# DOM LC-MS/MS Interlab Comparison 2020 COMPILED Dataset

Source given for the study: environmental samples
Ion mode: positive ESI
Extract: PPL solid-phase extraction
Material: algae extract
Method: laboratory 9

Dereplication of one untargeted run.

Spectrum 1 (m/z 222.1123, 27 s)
S (above 33% of base peak): 178.1225 [C11H16NO+]; 222.1122 [C12H16NO3+ precursor]
M (8-33%): 58.0659 [C3H8N+]; 119.0493 [C8H7O+]; 163.0388 [C9H7O3+]
W (below 8%): 59.0737; 91.0547 [C7H7+]; 91.0577; 118.0412; 135.0441 [C8H7O2+]; 153.9800; 154.9880; 163.0752 [C10H11O2+]; 175.9617; 198.9780
The ion is C12H16NO3+. (p = 1.00).
Possible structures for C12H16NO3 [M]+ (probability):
- C[N+](C)(C)CC(=O)c1ccc(C(=O)O)cc1 (in silico): 0.09
- C[N+](C)(C)C(C(=O)O)C(=O)c1ccccc1 (in silico): 0.07
- something else: 0.84

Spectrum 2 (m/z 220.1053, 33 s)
S (above 33% of base peak): 117.0424 [C5H6N2Na+]; 133.0371 [C5H6N2NaO+]; 146.0686 [C6H9N3Na+]; 160.0843 [C7H11N3Na+]; 220.1053 [C9H15N3NaO2+ precursor]
M (8-33%): 161.0921; 176.1156 [C8H15N3Na+]
W (below 8%): 68.0861; 176.0791 [C7H11N3NaO+]
Ion C9H15N3NaO2+, likely [M+Na]+ of C9H15N3O2; structure open. Class: Carboxylic acids and derivatives. (p = 0.99).
Possible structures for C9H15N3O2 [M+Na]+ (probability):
- Hercynine, C[N+](C)(C)C(Cc1cnc[nH]1)C(=O)[O-]: 0.35
- 2-[ethyl(methyl)amino]-3-(1H-imidazol-5-yl)propanoic acid, CCN(C)C(Cc1cnc[nH]1)C(=O)O: 0.10
- something else: 0.55

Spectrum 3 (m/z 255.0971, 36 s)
S (above 33% of base peak): 57.0343 [C3H5O+]; 61.0291 [C2H5O2+]; 85.0289 [C4H5O2+]; 91.0394 [C3H7O3+]; 93.0550 [C3H9O3+]; 123.0554 [C6H7N2O+]; 145.0494 [C6H9O4+]
M (8-33%): 73.0290 [C3H5O2+]; 75.0446 [C3H7O2+]; 97.0288 [C5H5O2+]; 127.0390 [C6H7O3+]; 163.0599 [C6H11O5+]; 213.9224
W (below 8%): 69.0341; 99.0444 [C5H7O2+]; 115.0391 [C5H7O3+]; 231.9331
The ion is C11H15N2O5+. (p = 0.98).
Possible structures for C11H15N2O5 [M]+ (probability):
- Nicotinamide riboside, NC(=O)c1ccc[n+](C2OC(CO)C(O)C2O)c1: 0.10
- something else: 0.90

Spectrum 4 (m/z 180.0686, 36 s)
S (above 33% of base peak): 88.0398 [C3H6NO2+]
M (8-33%): 116.0708 [C5H10NO2+]; 163.0421 [C6H11O3S+]; 180.0687 [C6H14NO3S+ precursor]
W (below 8%): 56.0502 [C3H6N+]; 148.0471; 174.9848
Ion C6H14NO3S+, likely [M+H]+ of C6H13NO3S; structure open. Class: Carboxylic acids and derivatives. (p = 0.98)

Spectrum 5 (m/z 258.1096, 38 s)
S (above 33% of base peak): 104.1073 [C5H14NO+]
M (8-33%): 112.0507; 124.9999 [C2H6O4P+]; 184.0732 [C5H15NO4P+]; 258.1096 [C8H21NO6P+ precursor]
W (below 8%): 72.0814; 84.0813; 86.0969 [C5H12N+]; 100.0760; 187.0631; 240.1589
C8H21NO6P, [M]+: Glycero-3-phosphocholine or an isomer (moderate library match). C[N+](C)(C)CCOP(=O)(O)OCC(O)CO. Class: Lipids and lipid-like molecules > Glycerophospholipids.
